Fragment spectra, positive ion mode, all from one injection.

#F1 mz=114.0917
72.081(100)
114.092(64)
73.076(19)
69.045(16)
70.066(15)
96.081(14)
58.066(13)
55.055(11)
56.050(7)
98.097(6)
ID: Ion formula C6H12NO+; adduct and structure open. Observed at 6.9 min.

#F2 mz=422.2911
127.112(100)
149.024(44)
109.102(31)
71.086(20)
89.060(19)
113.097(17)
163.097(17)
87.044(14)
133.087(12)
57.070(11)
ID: Ion formula C24H40NO5+; adduct and structure open. Observed at 7.5 min.
Candidates for C24H36O5 [M+NH4]+, with the chance of each: CCCCC(CC)COC(=O)c1ccccc1C(=O)OCC(CC)CCC(C)=O (in silico), p=0.11 | something else, p=0.89

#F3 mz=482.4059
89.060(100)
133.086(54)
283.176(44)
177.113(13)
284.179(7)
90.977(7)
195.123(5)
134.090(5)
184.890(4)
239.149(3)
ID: Likely formula C25H52O7 ([M+NH4]+, ion C25H56NO7+). Class: Organooxygen compounds. Observed at 7.3 min.
Candidates for C25H52O7 [M+NH4]+, with the chance of each: CCCCCCCCCCCCCOCCOCCOCCOCCOCCOCCO, p=0.28 | CCCCCCCCCCCC(C)OCCOCCOCCOCCOCCOCCO (in silico), p=0.06 | something else, p=0.66

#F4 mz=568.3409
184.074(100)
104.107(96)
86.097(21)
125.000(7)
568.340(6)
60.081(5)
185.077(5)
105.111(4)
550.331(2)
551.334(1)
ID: Level 3: LPC 22:6 | C30H50NO7P | [M+H]+. Double-bond position and branching are not determined. Observed at 6.0 min.

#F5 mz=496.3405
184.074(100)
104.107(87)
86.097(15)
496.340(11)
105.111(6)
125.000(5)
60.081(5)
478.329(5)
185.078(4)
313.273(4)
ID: Lipid: LPC 16:0 (C24H50NO7P, [M+H]+). Observed at 6.2 min.

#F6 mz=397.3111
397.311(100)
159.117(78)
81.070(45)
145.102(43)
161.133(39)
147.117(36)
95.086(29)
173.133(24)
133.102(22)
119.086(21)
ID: Ion formula C27H41O2+; adduct and structure open. Class: Steroids and steroid derivatives. Observed at 6.3 min.

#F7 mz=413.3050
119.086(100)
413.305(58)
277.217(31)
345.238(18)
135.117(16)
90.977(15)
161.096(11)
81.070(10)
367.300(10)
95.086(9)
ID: Ion formula probably C27H41O3+. Observed at 7.6 min.

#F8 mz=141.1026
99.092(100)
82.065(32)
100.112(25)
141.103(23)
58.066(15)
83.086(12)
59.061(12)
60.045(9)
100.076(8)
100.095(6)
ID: Ion formula C7H13N2O+; adduct and structure open. Observed at 9.6 min.

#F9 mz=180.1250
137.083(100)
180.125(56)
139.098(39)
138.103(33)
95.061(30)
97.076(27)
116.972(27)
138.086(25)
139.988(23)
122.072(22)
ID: Ion formula C8H14N5+; adduct and structure open. Observed at 7.7 min.

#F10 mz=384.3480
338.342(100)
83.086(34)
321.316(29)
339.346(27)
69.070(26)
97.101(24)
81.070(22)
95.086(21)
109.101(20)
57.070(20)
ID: Likely formula C23H45NO3 ([M+H]+, ion C23H46NO3+). Observed at 8.2 min.

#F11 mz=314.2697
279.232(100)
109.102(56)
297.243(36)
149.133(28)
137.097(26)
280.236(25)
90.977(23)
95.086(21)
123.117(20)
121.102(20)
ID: Likely formula C18H32O3 ([M+NH4]+, ion C18H36NO3+). Observed at 6.5 min.

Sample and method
Species: Rattus norvegicus
Instrument: Q Exactive
Sex: female
Title: Nicotine Feeding Response Metabolomics
